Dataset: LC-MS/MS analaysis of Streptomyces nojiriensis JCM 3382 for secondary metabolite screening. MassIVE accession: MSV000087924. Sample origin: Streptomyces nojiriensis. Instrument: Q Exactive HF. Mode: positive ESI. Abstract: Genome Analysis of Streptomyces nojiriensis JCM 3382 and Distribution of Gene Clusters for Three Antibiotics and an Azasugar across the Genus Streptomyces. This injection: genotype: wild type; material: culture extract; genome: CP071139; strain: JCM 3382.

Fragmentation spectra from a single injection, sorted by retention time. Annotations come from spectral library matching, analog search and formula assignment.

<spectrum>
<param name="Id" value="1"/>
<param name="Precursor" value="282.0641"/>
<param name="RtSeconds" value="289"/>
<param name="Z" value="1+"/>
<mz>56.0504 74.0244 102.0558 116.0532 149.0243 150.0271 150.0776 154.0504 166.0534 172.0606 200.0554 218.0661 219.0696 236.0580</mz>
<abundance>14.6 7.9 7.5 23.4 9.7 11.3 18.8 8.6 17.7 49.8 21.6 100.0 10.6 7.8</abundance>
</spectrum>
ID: Ion C9H16NO7S+, likely [M+H]+ of C9H15NO7S; structure open. Confidence 0.93.
Chance of each structure for C9H15NO7S [M+H]+: C[S+]([O-])CCC(NC(=O)C(O)CC(=O)O)C(=O)O (in silico) 0.07; CS(=O)CCC(NC(=O)CC(O)C(=O)O)C(=O)O (in silico) 0.03; none of these 0.90
Fragment ions: 56.0504 C3H6N+; 74.0244 C2H4NO2+; 102.0558 C4H8NO2+; 116.0532 C5H10NS+; 149.0243 C8H5O3+; 150.0776 C5H12NO4+; 154.0504 C7H8NO3+; 166.0534 C5H12NO3S+; 172.0606 C7H10NO4+; 200.0554 C8H10NO5+ (loss of CH6O2S); 218.0661 C8H12NO6+ (loss of CH4OS)

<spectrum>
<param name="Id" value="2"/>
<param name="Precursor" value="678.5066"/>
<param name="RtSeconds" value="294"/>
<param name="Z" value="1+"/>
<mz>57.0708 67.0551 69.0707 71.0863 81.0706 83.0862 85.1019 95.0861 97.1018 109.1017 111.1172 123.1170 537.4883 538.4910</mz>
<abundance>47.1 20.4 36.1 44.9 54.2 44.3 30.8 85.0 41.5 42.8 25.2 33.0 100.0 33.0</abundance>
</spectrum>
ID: PE 31:0, C36H72NO8P, [M+H]+; phosphatidylethanolamine by its class-specific fragments.
Fragment ions: 57.0708 C4H9+; 67.0551 C5H7+; 69.0707 C5H9+; 71.0863 C5H11+; 81.0706 C6H9+; 83.0862 C6H11+; 85.1019 C6H13+; 95.0861 C7H11+; 97.1018 C7H13+; 109.1017 C8H13+; 111.1172 C8H15+; 123.1170 C9H15+; 537.4883 C34H65O4+

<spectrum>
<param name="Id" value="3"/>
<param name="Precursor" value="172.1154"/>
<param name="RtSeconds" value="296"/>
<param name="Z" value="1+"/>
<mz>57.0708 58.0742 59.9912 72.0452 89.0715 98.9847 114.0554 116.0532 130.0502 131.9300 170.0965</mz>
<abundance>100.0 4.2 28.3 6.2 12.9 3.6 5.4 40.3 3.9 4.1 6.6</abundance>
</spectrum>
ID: Ion C9H18NS+, likely [M+H]+ of C9H17NS; structure open. Confidence 0.99.
Chance of each structure for C9H17NS [M+H]+: CC(C)CCCCCN=C=S (in silico) 0.15; 1-isothiocyanato-2,4,4-trimethylpentane, CC(CN=C=S)CC(C)(C)C 0.09; 2-isothiocyanato-2,4,4-trimethylpentane, CC(C)(C)CC(C)(C)N=C=S 0.07; none of these 0.69
Fragment ions: 57.0708 C4H9+; 59.9912 CH2NS+; 116.0532 C5H10NS+ (loss of C4H8)

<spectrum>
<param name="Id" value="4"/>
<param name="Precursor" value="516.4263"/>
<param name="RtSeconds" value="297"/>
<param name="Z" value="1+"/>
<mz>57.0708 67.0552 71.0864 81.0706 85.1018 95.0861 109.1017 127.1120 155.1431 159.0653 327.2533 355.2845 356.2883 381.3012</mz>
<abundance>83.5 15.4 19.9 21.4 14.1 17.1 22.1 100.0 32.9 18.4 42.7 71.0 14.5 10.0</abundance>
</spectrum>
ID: Ion C29H58NO6+, likely [M+NH4]+ of C29H54O6; structure open. Class: Glycerolipids. Confidence 0.96.
Fragment ions: 57.0708 C4H9+; 67.0552 C5H7+; 71.0864 C5H11+; 81.0706 C6H9+; 85.1018 C6H13+; 95.0861 C7H11+; 109.1017 C8H13+; 127.1120 C8H15O+; 155.1431 C10H19O+; 159.0653 C7H11O4+; 327.2533 C19H35O4+; 355.2845 C21H39O4+

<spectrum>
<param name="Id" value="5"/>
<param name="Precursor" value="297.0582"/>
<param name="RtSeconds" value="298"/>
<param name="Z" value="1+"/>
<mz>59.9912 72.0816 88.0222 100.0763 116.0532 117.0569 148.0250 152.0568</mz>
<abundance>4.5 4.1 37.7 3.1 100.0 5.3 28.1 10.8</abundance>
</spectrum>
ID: Putatively Disulfiram (C10H20N2S4, [M+H]+): CCN(CC)C(=S)SSC(=S)N(CC)CC

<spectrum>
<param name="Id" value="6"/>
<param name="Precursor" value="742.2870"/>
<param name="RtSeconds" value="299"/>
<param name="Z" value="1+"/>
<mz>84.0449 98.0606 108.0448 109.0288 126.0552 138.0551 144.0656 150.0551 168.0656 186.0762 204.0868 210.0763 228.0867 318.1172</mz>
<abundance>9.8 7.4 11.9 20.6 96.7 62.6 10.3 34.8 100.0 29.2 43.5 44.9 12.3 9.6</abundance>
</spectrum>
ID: Ion formula C29H48N3O19+; adduct and structure open. Class: Organooxygen compounds. Confidence 0.97.
Fragment ions: 84.0449 C4H6NO+; 98.0606 C5H8NO+; 108.0448 C6H6NO+; 109.0288 C6H5O2+; 126.0552 C6H8NO2+; 138.0551 C7H8NO2+; 144.0656 C6H10NO3+; 150.0551 C8H8NO2+; 168.0656 C8H10NO3+; 186.0762 C8H12NO4+; 204.0868 C8H14NO5+; 210.0763 C10H12NO4+; 228.0867 C10H14NO5+

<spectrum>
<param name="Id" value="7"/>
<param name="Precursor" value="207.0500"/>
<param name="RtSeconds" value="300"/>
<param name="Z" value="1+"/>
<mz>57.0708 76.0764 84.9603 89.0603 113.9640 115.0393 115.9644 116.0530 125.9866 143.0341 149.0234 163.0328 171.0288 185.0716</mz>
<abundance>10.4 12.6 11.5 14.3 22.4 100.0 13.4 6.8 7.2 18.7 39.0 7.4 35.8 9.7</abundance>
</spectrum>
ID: Ion C7H11O7+, likely [M+H]+ of C7H10O7; structure open. Confidence 0.99.
Chance of each structure for C7H10O7 [M+H]+: Homocitric acid, O=C(O)CCC(O)(CC(=O)O)C(=O)O 0.06; Homoisocitric acid, O=C(O)CCC(C(=O)O)C(O)C(=O)O 0.04; none of these 0.90
Fragment ions: 57.0708 C4H9+; 89.0603 C4H9O2+; 115.0393 C5H7O3+ (loss of C2H4O4); 143.0341 C6H7O4+ (loss of CH2O2 + H2O); 171.0288 C7H7O5+ (loss of 2 H2O)

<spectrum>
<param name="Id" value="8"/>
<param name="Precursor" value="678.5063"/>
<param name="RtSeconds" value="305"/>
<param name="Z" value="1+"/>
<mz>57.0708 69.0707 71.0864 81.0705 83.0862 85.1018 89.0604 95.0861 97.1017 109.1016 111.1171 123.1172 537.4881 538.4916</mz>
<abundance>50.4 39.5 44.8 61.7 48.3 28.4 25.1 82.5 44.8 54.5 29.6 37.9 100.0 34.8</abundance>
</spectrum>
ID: Level 3: PE 31:0 | C36H72NO8P | [M+H]+.
Fragment ions: 57.0708 C4H9+; 69.0707 C5H9+; 71.0864 C5H11+; 81.0705 C6H9+; 83.0862 C6H11+; 85.1018 C6H13+; 95.0861 C7H11+; 97.1017 C7H13+; 109.1016 C8H13+; 111.1171 C8H15+; 123.1172 C9H15+; 537.4881 C34H65O4+

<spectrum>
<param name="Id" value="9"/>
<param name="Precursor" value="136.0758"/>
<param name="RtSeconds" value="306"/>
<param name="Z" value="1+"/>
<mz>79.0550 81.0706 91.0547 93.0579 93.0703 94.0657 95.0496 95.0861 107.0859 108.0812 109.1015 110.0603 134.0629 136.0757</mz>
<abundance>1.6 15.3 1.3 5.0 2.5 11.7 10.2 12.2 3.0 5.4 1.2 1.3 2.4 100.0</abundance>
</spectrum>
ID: Ion formula C8H10NO+; adduct and structure open. Confidence 0.96.
Fragment ions: 79.0550 C6H7+ (loss of C2H3NO); 81.0706 C6H9+ (loss of C2HNO); 91.0547 C7H7+ (loss of CH3NO); 93.0579 C6H7N+•; 93.0703 C7H9+ (loss of HNCO); 94.0657 C6H8N+ (loss of C2H2O); 95.0496 C6H7O+ (loss of C2H3N); 108.0812 C7H10N+ (loss of CO); 110.0603 C6H8NO+ (loss of C2H2); 136.0757 precursor

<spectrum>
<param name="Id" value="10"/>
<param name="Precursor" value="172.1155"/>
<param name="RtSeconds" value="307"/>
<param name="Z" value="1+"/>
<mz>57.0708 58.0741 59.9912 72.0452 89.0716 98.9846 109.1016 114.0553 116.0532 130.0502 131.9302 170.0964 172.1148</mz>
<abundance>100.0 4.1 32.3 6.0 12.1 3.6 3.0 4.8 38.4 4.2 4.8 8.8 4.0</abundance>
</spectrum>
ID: Ion C9H18NS+, likely [M+H]+ of C9H17NS; structure open. Confidence 0.99.
Chance of each structure for C9H17NS [M+H]+: CC(C)CCCCCN=C=S (in silico) 0.15; 1-isothiocyanato-2,4,4-trimethylpentane, CC(CN=C=S)CC(C)(C)C 0.09; 2-isothiocyanato-2,4,4-trimethylpentane, CC(C)(C)CC(C)(C)N=C=S 0.07; none of these 0.69
Fragment ions: 57.0708 C4H9+; 59.9912 CH2NS+; 116.0532 C5H10NS+ (loss of C4H8); 172.1148 precursor

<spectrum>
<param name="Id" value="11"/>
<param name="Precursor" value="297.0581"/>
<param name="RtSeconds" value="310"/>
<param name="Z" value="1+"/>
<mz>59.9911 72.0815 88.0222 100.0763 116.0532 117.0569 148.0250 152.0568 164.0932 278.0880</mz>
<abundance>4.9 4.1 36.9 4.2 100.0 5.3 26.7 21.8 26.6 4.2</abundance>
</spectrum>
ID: C10H20N2S4, [M+H]+: Disulfiram or an isomer (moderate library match). CCN(CC)C(=S)SSC(=S)N(CC)CC

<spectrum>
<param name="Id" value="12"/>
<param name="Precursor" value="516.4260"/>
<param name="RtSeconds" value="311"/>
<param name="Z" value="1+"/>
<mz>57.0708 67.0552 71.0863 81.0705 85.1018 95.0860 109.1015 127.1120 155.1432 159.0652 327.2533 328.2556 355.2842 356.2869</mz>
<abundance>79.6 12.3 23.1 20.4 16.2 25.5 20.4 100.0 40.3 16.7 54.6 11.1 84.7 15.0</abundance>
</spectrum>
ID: Ion C29H58NO6+, likely [M+NH4]+ of C29H54O6; structure open. Confidence 0.95.
Fragment ions: 57.0708 C4H9+; 67.0552 C5H7+; 71.0863 C5H11+; 81.0705 C6H9+; 85.1018 C6H13+; 95.0860 C7H11+; 109.1015 C8H13+; 127.1120 C8H15O+; 155.1432 C10H19O+; 159.0652 C7H11O4+; 327.2533 C19H35O4+

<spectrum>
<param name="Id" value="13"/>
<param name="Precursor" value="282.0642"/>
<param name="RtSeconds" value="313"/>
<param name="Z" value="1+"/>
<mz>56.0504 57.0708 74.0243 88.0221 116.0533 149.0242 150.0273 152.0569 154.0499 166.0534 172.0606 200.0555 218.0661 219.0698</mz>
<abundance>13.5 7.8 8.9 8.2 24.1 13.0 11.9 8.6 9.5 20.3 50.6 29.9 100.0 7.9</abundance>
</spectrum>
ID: Ion C9H16NO7S+, likely [M+H]+ of C9H15NO7S; structure open. Confidence 0.93.
Chance of each structure for C9H15NO7S [M+H]+: C[S+]([O-])CCC(NC(=O)C(O)CC(=O)O)C(=O)O (in silico) 0.07; CS(=O)CCC(NC(=O)CC(O)C(=O)O)C(=O)O (in silico) 0.03; none of these 0.90
Fragment ions: 56.0504 C3H6N+; 57.0708 C4H9+; 74.0243 C2H4NO2+; 88.0221 C3H6NS+; 116.0533 C5H10NS+; 149.0242 C8H5O3+; 154.0499 C7H8NO3+; 166.0534 C5H12NO3S+; 172.0606 C7H10NO4+; 200.0555 C8H10NO5+ (loss of CH6O2S); 218.0661 C8H12NO6+ (loss of CH4OS)

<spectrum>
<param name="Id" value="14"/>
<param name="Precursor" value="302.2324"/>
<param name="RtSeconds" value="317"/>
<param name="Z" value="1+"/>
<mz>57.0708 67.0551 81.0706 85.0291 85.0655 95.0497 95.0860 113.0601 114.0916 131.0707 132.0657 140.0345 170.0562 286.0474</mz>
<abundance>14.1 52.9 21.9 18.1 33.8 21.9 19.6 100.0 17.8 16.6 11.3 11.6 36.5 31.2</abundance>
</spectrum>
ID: Ion C16H32NO4+, likely [M+NH4]+ of C16H28O4; structure open. Confidence 0.94.
Fragment ions: 57.0708 C4H9+; 67.0551 C5H7+; 81.0706 C6H9+; 85.0291 C4H5O2+; 85.0655 C5H9O+; 95.0497 C6H7O+; 95.0860 C7H11+; 113.0601 C6H9O2+; 131.0707 C6H11O3+

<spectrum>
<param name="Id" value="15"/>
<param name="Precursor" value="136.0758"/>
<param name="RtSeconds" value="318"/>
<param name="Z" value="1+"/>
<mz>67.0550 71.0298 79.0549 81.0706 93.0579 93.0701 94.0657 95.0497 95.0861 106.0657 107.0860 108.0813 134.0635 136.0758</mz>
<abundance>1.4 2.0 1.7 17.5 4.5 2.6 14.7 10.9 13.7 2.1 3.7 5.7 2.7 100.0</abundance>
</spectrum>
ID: Ion formula C8H10NO+; adduct and structure open. Confidence 0.96.
Fragment ions: 67.0550 C5H7+ (loss of C3H3NO); 79.0549 C6H7+ (loss of C2H3NO); 81.0706 C6H9+ (loss of C2HNO); 93.0579 C6H7N+•; 93.0701 C7H9+ (loss of HNCO); 94.0657 C6H8N+ (loss of C2H2O); 95.0497 C6H7O+ (loss of C2H3N); 106.0657 C7H8N+ (loss of CH2O); 108.0813 C7H10N+ (loss of CO); 136.0758 precursor

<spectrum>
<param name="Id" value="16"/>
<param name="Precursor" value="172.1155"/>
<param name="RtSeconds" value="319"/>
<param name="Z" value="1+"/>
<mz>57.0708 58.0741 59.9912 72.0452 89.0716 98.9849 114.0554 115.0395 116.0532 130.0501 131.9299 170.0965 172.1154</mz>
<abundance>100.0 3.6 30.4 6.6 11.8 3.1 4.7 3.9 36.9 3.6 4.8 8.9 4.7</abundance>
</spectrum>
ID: Ion C9H18NS+, likely [M+H]+ of C9H17NS; structure open. Confidence 0.99.
Chance of each structure for C9H17NS [M+H]+: CC(C)CCCCCN=C=S (in silico) 0.15; 1-isothiocyanato-2,4,4-trimethylpentane, CC(CN=C=S)CC(C)(C)C 0.09; 2-isothiocyanato-2,4,4-trimethylpentane, CC(C)(C)CC(C)(C)N=C=S 0.07; none of these 0.69
Fragment ions: 57.0708 C4H9+; 59.9912 CH2NS+; 116.0532 C5H10NS+ (loss of C4H8); 172.1154 precursor

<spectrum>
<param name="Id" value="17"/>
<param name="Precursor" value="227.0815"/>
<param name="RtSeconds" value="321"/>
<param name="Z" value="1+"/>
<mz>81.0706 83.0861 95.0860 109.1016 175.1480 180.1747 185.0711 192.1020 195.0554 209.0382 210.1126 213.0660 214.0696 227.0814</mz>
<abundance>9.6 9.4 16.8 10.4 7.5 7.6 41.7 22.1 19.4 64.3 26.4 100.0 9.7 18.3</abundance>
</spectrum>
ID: Ion C13H11N2O2+, likely [M+H]+ of C13H10N2O2; structure open. Confidence 0.96.
Chance of each structure for C13H10N2O2 [M+H]+: COC(=O)c1nccc2c1[nH]c1ccccc12 0.16; COC(=O)c1cc2c3ccccc3nc-2c[nH]1 (in silico) 0.09; none of these 0.75
Fragment ions: 185.0711 C11H9N2O+ (loss of C2H2O); 195.0554 C12H7N2O+ (loss of CH4O); 213.0660 C12H9N2O2+ (loss of CH2); 227.0814 precursor

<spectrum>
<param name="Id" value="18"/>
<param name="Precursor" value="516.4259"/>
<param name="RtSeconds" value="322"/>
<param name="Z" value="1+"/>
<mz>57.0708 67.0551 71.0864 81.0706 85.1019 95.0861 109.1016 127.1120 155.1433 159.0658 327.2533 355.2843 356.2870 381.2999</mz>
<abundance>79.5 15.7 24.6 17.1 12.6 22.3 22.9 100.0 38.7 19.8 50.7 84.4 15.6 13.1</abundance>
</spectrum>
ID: Ion C29H58NO6+, likely [M+NH4]+ of C29H54O6; structure open. Confidence 0.95.
Fragment ions: 57.0708 C4H9+; 67.0551 C5H7+; 71.0864 C5H11+; 81.0706 C6H9+; 85.1019 C6H13+; 95.0861 C7H11+; 109.1016 C8H13+; 127.1120 C8H15O+; 155.1433 C10H19O+; 159.0658 C7H11O4+; 327.2533 C19H35O4+

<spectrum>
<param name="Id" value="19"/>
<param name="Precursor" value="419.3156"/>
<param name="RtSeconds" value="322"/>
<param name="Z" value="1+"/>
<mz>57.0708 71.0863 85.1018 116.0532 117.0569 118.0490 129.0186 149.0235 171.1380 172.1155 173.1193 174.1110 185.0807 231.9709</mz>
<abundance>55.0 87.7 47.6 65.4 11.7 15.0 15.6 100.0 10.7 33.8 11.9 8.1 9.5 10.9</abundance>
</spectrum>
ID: Ion C26H43O4+, likely [M+H]+ of C26H42O4; structure open. Confidence 0.98.
Chance of each structure for C26H42O4 [M+H]+: Maxacalcitol, C=C1C(=CC=C2CCCC3(C)C2CCC3C(C)OCCC(C)(C)O)CC(O)CC1O 0.26; Octyl decyl phthalate, CCCCCCCCCCOC(=O)c1ccccc1C(=O)OCCCCCCCC 0.07; Diisononyl phthalate, CC(C)CCCCCCOC(=O)c1ccccc1C(=O)OCCCCCCC(C)C 0.07; bis(4,5-dimethylheptyl) benzene-1,2-dicarboxylate, CCC(C)C(C)CCCOC(=O)c1ccccc1C(=O)OCCCC(C)C(C)CC 0.05; bis(4,6-dimethylheptyl) benzene-1,2-dicarboxylate, CC(C)CC(C)CCCOC(=O)c1ccccc1C(=O)OCCCC(C)CC(C)C 0.04; none of these 0.51
Fragment ions: 57.0708 C4H9+; 71.0863 C5H11+; 85.1018 C6H13+; 129.0186 C5H5O4+; 149.0235 C8H5O3+; 171.1380 C10H19O2+; 185.0807 C9H13O4+

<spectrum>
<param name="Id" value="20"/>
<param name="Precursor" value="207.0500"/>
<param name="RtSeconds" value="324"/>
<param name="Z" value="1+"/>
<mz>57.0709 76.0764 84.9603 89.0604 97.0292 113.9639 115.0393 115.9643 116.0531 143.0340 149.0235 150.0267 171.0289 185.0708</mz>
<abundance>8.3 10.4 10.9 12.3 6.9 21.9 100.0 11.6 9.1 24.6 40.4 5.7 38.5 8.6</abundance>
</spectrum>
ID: Ion C7H11O7+, likely [M+H]+ of C7H10O7; structure open. Confidence 0.99.
Chance of each structure for C7H10O7 [M+H]+: Homocitric acid, O=C(O)CCC(O)(CC(=O)O)C(=O)O 0.06; Homoisocitric acid, O=C(O)CCC(C(=O)O)C(O)C(=O)O 0.04; none of these 0.90
Fragment ions: 57.0709 C4H9+; 89.0604 C4H9O2+; 97.0292 C5H5O2+; 115.0393 C5H7O3+ (loss of C2H4O4); 143.0340 C6H7O4+ (loss of CH2O2 + H2O); 171.0289 C7H7O5+ (loss of 2 H2O)
